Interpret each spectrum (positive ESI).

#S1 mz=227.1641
91.0522 23
93.0742 19
95.0852 22 C7H11+
97.0616 11
107.0845 20 C8H11+
109.0993 14
117.0652 12
119.1176 13
121.0631 10
126.1375 11
135.1160 48 C10H15+ (C3H8O3 lost)
136.1229 23
139.0751 19 C8H11O2+ (C5H12O lost)
141.0988 12
145.1060 13
147.1149 12
149.1310 100 C11H17+ (C2H6O3 lost)
151.1106 26 C10H15O+ (C3H8O2 lost)
153.0869 13
153.1271 78 C10H17O+ (C3H6O2 lost)
154.1291 10
161.0871 12
167.1046 13
173.1335 11 C13H17+ (3 H2O lost)
176.9548 10
177.1259 32 C12H17O+ (CH6O2 lost)
194.0936 13
195.1381 53 C12H19O2+ (CH4O lost)
197.1439 13
203.1088 13
205.0087 11
206.1146 14
208.0915 13
209.1539 80 C13H21O2+ (H2O lost)
210.1565 14
213.1445 12
Assignment: Composition C13H23O3+; not identified further. It comes off at 415 s.

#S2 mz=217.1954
80.9679 2
83.0853 2 C6H11+
90.9730 2
93.0693 2 C7H9+
95.0847 12 C7H11+
97.0401 2
107.0820 4
109.1003 16 C8H13+
111.1053 2
119.9676 2
121.1014 9 C9H13+ (C7H12 lost)
122.1022 2
123.1135 4
133.1013 6 C10H13+ (C6H12 lost)
134.1000 3
135.1134 3
137.1315 2 C10H17+ (C6H8 lost)
147.1148 12
148.1233 3
149.1281 3
155.0909 2
156.8910 2
159.1208 2
161.1317 17 C12H17+ (C4H8 lost)
161.1537 3
174.1406 5
175.1451 5
179.9026 2
180.1000 2
182.0984 2
186.1122 2
189.1633 14 C14H21+ (C2H4 lost)
190.1658 2
194.1298 2
199.9340 2
217.1948 100 C16H25+ precursor
Assignment: Composition C16H25+; not identified further. It comes off at 424 s.

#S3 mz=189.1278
74.9345 1
91.0546 1 C7H7+ (C6H10O lost)
105.0695 4 C8H9+ (C5H8O lost)
107.0854 2 C8H11+ (C5H6O lost)
119.0844 5 C9H11+ (C4H6O lost)
121.0991 2
128.0607 2
129.0663 2
129.0863 1
131.0860 2 C10H11+ (C3H6O lost)
133.0990 5
139.8666 1
142.0790 3
143.0844 8 C11H11+ (C2H6O lost)
144.0847 2
145.1013 4 C11H13+ (C2H4O lost)
146.0801 1
146.1080 2
147.0769 1
147.1164 6 C11H15+ (C2H2O lost)
149.9036 1
149.9377 1
156.0947 5
159.1167 4 C12H15+ (CH2O lost)
160.1250 9
160.9889 1
161.0918 2
161.1319 18 C12H17+ (CO lost)
162.0906 1
162.1108 1
162.1351 4
171.1161 11 C13H15+ (H2O lost)
174.8720 1
176.1203 1
176.9339 2
189.1279 100 C13H17O+ precursor
Assignment: Composition C13H17O+; not identified further. It comes off at 437 s.

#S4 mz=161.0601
86.9994 1
87.0624 1
88.8861 1
89.9332 1
90.0456 1
91.0518 1
92.0056 1
103.0536 2 C8H7+ (C2H2O2 lost)
103.0751 1
104.0583 1
105.0691 1
115.9625 1
118.0411 2
119.0441 1
125.9837 1
132.0806 1
132.8540 1
133.0637 32 C9H9O+ (CO lost)
133.1062 1
134.0672 1
143.9996 1
158.1738 1
161.0600 100 C10H9O2+ precursor
Assignment: Composition C10H9O2+; not identified further. This ion alone may not settle the call. It comes off at 451 s.

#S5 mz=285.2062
95.0846 7 C7H11+
97.0641 3
97.1000 3
105.0681 3
109.0643 3
109.1020 9 C8H13+
119.0847 13 C9H11+
121.1001 3
123.0794 3
129.0923 3
133.0997 6 C10H13+
135.1152 6
137.0945 5 C9H13O+
141.0938 4
147.0788 2
147.1169 2
151.1473 9 C11H19+
155.1058 3
161.1321 19
162.1346 3
175.1476 24 C13H19+
176.1497 4
179.1048 2
179.1423 13 C12H19O+
193.1575 19 C13H21O+ (C3H8O3 lost)
194.1588 6
203.1418 8 C14H19O+ (C2H10O3 lost)
221.1529 39 C14H21O2+ (C2H8O2 lost)
222.1545 7
225.1834 11 C14H25O2+ (C2H4O2 lost)
235.1693 17 C15H23O2+ (CH6O2 lost)
236.1706 7
239.1655 2
253.1801 100 C15H25O3+ (CH4O lost)
254.1818 13
285.2047 6 C16H29O4+ precursor
Assignment: Likely formula C16H28O4 ([M+H]+, ion C16H29O4+). It comes off at 396 s.

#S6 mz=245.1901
95.0847 4 C7H11+
105.0683 13 C8H9+
109.1015 8 C8H13+
111.0801 4
113.0478 4
113.0954 72 C7H13O+
114.0980 4
119.0856 30 C9H11+
133.1005 100 C10H13+
134.1040 9
135.0775 4
135.1153 5 C10H15+
139.0799 4
143.0896 4
145.0725 4
145.1007 18 C11H13+
152.1153 4
153.1259 4 C10H17O+ (C7H8 lost)
157.1003 24 C12H13+ (C5H12O lost)
159.1174 5 C12H15+ (C5H10O lost)
161.1292 5
171.1179 23 C13H15+ (C4H10O lost)
173.1305 5
175.1145 4
176.1122 6
177.1264 5 C12H17O+ (C5H8 lost)
185.1318 4 C14H17+ (C3H8O lost)
189.1648 6 C14H21+ (C3H4O lost)
195.1353 8
196.1392 5
209.1537 6
210.1615 5
227.1774 33 C17H23+ (H2O lost)
228.1800 7
232.1327 4
245.1896 49 C17H25O+ precursor
Assignment: Composition C17H25O+; not identified further. It comes off at 403 s.

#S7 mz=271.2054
95.0516 2
95.0849 3 C7H11+
107.0901 2
109.0616 3
121.1024 2 C9H13+
123.1134 2
133.1015 2 C10H13+
135.1143 2
145.1001 2 C11H13+
151.1132 2
157.1029 2
161.0937 2
169.1024 2 C13H13+
171.1140 2
173.1310 3 C13H17+ (C6H10O lost)
175.1107 1 C12H15O+ (C7H12 lost)
175.1461 2
182.1068 2
183.1138 2
187.1095 3
187.1491 3 C14H19+ (C5H8O lost)
189.1671 2
197.1311 5 C15H17+ (C4H10O lost)
201.1257 2 C14H17O+ (C5H10 lost)
201.1648 1 C15H21+ (C4H6O lost)
211.1463 2 C16H19+ (C3H8O lost)
212.1515 2
213.1635 4 C16H21+ (C3H6O lost)
215.1425 9 C15H19O+ (C4H8 lost)
225.1622 2 C17H21+ (C2H6O lost)
227.1821 2
229.1951 1 C17H25+ (C2H2O lost)
243.1732 29 C17H23O+ (C2H4 lost)
244.1753 3
253.1944 4 C19H25+ (H2O lost)
271.2061 100 C19H27O+ precursor
Assignment: Composition C19H27O+; not identified further. It comes off at 431 s.
Ranked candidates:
Dehydroepiandrosterone, CC12CCC3C(CC=C4CC(O)CCC43C)C1CCC2=O as [M+H-H2O]+ 13%
CC12CCC3C(=CC=C4CCCCC43C)C1CCC2=O as [M+H]+ 4%
not listed 83%

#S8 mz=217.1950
91.0526 4
93.0688 2 C7H9+
95.0843 23 C7H11+
96.0839 2
105.0692 3 C8H9+
109.0999 19 C8H13+
109.1234 2
119.0845 15 C9H11+ (C7H14 lost)
121.1010 10 C9H13+ (C7H12 lost)
121.1179 2
123.1189 5
133.1006 9 C10H13+ (C6H12 lost)
133.9238 2
135.1148 7
137.1345 2
139.1105 2
147.1147 13
148.1170 2
149.1304 5
159.1138 7
161.1311 16 C12H17+ (C4H8 lost)
162.1329 3
174.1394 6
175.1483 11 C13H19+ (C3H6 lost)
176.1525 3
177.1623 2 C13H21+ (C3H4 lost)
182.1094 3
189.1628 21 C14H21+ (C2H4 lost)
190.0519 2
190.1658 5
190.9436 2
194.1519 2
196.1135 2
202.0506 2
215.1262 2
217.1949 100 C16H25+ precursor
Assignment: Composition C16H25+; not identified further. It comes off at 423 s.

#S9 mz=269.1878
107.0875 3
107.8541 3
119.0852 3 C9H11+
133.0989 3
135.1164 3 C10H15+
145.1050 3
149.0949 3
149.1378 3
153.0698 3
157.0988 3
159.1161 3 C12H15+
161.0907 3
163.1147 3
163.1462 3
165.1267 3 C11H17O+
169.1024 3
171.1154 6
173.1323 5 C13H17+ (C4H9NaO lost)
175.1099 3 C10H16NaO+ (C7H10 lost)
177.1798 3
180.0974 3
183.1152 10
185.1338 6 C14H17+ (C3H9NaO lost)
187.1105 7
187.1451 8
197.1290 8
199.1501 3
201.1249 5 C12H18NaO+ (C5H8 lost)
211.1447 4
215.1445 4
217.7922 3
227.1860 3
229.1962 3 C17H25+ (HNaO lost)
253.1936 6
253.2562 3
269.1878 100 C17H26NaO+ precursor
Assignment: Composition C17H26NaO+; not identified further. This ion alone may not settle the call. It comes off at 426 s.

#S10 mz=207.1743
85.0649 3 C5H9O+
96.0970 3
97.1008 6 C7H13+
99.0776 6
107.0845 3 C8H11+
109.0653 3 C7H9O+ (C7H14 lost)
111.0801 3 C7H11O+ (C7H12 lost)
111.1163 6 C8H15+ (C6H8O lost)
119.0851 4 C9H11+ (C5H12O lost)
120.0830 3
121.1047 2
121.9550 2
123.0789 8 C8H11O+ (C6H12 lost)
123.1178 6 C9H15+ (C5H8O lost)
124.0818 3
133.1006 6 C10H13+ (C4H10O lost)
135.1177 8 C10H15+ (C4H8O lost)
136.1221 3
137.0948 15 C9H13O+ (C5H10 lost)
138.0975 2
147.1166 5 C11H15+ (C3H8O lost)
149.1325 2 C11H17+ (C3H6O lost)
151.1113 8 C10H15O+ (C4H8 lost)
152.1144 3
161.0922 3
163.1120 7 C11H15O+ (C3H8 lost)
165.1251 3
165.9246 3
173.0808 3
177.1232 2
178.1307 3
188.0755 3
189.1635 14 C14H21+ (H2O lost)
190.1706 6
196.1069 3
207.1738 100 C14H23O+ precursor
Assignment: Composition C14H23O+; not identified further. It comes off at 416 s.

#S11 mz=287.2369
107.0895 2
119.0843 2
123.1127 2
142.0902 2
146.1066 2
150.9888 2
156.0903 2
157.0980 3
157.1153 3
159.1177 2
161.1018 2
163.1046 2
171.1120 3
173.0993 2
173.1365 3
175.1107 3
175.1482 5 C13H19+
184.1175 2
188.1547 4
189.1625 4 C14H21+ (C6H10O lost)
189.1924 2
199.1477 12 C15H19+ (C5H12O lost)
200.1499 5
206.8719 2
217.1588 100 C15H21O+ (C5H10 lost)
218.1625 25
218.1980 3
219.1690 2
219.9482 2
229.1931 2
247.2059 7 C17H27O+ (C3H4 lost)
269.1841 4
269.2256 11 C20H29+ (H2O lost)
270.2305 3
270.2757 2
287.2365 16 C20H31O+ precursor
Assignment: Composition C20H31O+; not identified further. It comes off at 474 s.

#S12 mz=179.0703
94.0399 1
103.0548 1
105.0706 3
114.8965 1
133.0653 11 C9H9O+ (CH2O2 lost)
134.0682 2
161.0016 1
161.0602 100 C10H9O2+ (H2O lost)
162.0623 14
179.0695 37 C10H11O3+ precursor
Assignment: Composition C10H11O3+; not identified further. Class: Cinnamic acids and derivatives. It comes off at 449 s.

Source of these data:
Organism listed for the study: Homo sapiens
Acquired on: maXis
Study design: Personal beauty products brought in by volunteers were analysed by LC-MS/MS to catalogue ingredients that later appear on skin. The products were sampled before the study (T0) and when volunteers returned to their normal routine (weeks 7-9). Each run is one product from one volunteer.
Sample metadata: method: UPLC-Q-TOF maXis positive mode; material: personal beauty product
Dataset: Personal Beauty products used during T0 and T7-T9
